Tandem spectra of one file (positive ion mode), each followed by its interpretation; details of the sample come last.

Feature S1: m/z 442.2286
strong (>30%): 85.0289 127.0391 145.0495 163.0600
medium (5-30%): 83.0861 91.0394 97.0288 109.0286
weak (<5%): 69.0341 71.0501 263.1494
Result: Assigned ions: 163.0600 C6H11O5+, 145.0495 C6H9O4+, 127.0391 C6H7O3+, 97.0288 C5H5O2+, 91.0394 C3H7O3+, 85.0289 C4H5O2+. Ion C18H36NO11+, likely [M+NH4]+ of C18H32O11; structure open. Confidence 0.99. tR 3.9 min.

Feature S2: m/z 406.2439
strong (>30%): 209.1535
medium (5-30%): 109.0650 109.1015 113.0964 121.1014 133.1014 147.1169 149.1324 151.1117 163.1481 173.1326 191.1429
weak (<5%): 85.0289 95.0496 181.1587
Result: Main product ions: 209.1535 C13H21O2+, 191.1429 C13H19O+, 109.1015 C8H13+. Ion C19H36NO8+, likely [M+NH4]+ of C19H32O8; structure open. Confidence 0.93. tR 4.0 min.

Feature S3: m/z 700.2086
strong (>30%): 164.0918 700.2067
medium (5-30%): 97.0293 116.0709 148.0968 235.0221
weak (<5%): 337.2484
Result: Composition C30H38NO18+; not identified further. Another ion of the same compound would help confirm this. Confidence 0.91. tR 4.0 min.

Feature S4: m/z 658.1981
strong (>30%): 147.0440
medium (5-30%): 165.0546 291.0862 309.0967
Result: Peaks explained: 309.0967 C15H17O7+, 147.0440 C9H7O2+. Ion C28H36NO17+, likely [M+NH4]+ of C28H32O17; structure open. Confidence 0.98. tR 4.0 min.

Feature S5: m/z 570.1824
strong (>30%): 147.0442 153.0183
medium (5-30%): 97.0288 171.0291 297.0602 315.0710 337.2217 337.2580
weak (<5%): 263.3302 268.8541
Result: Fragments: 315.0710 C13H15O9+, 153.0183 C7H5O4+, 147.0442 C9H7O2+. Ion C25H32NO14+, likely [M+NH4]+ of C25H28O14; structure open. Confidence 0.93. tR 4.1 min.

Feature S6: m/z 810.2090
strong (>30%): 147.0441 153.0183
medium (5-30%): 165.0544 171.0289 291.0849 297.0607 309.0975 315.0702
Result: Fragment formulas: 309.0975 C15H17O7+, 153.0183 C7H5O4+, 147.0441 C9H7O2+. Ion C35H40NO21+, likely [M+NH4]+ of C35H36O21; structure open. Confidence 0.95. tR 4.2 min.

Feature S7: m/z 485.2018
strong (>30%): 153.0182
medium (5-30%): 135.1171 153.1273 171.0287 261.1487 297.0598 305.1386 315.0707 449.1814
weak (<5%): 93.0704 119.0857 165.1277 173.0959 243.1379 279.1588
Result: Main product ions: 315.0707 C13H15O9+, 171.0287 C7H7O5+, 153.1273 C10H17O+, 153.0182 C7H5O4+. Composition C23H33O11+; not identified further. Confidence 1.00. tR 4.3 min.

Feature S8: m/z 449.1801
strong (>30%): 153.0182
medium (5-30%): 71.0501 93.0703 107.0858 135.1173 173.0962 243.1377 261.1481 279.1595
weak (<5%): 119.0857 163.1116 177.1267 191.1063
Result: Fragment formulas: 279.1595 C16H23O4+, 261.1481 C16H21O3+, 153.0182 C7H5O4+, 93.0703 C7H9+. Best ion formula, uncertain: C23H29O9+. Confidence 0.76. tR 4.3 min.

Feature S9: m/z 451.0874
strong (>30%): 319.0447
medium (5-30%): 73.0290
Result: Assigned ions: 319.0447 C15H11O8+, 73.0290 C3H5O2+. Composition C20H19O12+; not identified further. Confidence 0.90. tR 4.4 min.

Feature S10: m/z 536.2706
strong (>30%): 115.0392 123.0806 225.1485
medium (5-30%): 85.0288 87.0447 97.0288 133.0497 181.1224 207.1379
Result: Main product ions: 225.1485 C13H21O3+, 123.0806 C8H11O+, 115.0392 C5H7O3+. Ion C24H42NO12+, likely [M+NH4]+ of C24H38O12; structure open. Confidence 0.97. tR 4.4 min.

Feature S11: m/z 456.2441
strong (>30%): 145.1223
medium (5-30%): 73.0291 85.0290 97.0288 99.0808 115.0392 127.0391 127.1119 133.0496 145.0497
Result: Fragment formulas: 145.1223 C8H17O2+, 133.0496 C5H9O4+, 127.1119 C8H15O+. Ion C19H38NO11+, likely [M+NH4]+ of C19H34O11; structure open. Confidence 0.97. tR 4.5 min.

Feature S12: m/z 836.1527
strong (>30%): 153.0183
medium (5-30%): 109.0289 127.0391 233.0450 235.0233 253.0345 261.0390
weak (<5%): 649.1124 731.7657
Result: Ion C35H34NO23+, likely [M+NH4]+ of C35H30O23; structure open. Confidence 0.97. tR 4.6 min.

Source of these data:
Source: Sarcococca ruscifolia
Mass spectrometer: Orbitrap Fusion
Material: leaf
Setting: botanical garden, adult live plants
Dataset: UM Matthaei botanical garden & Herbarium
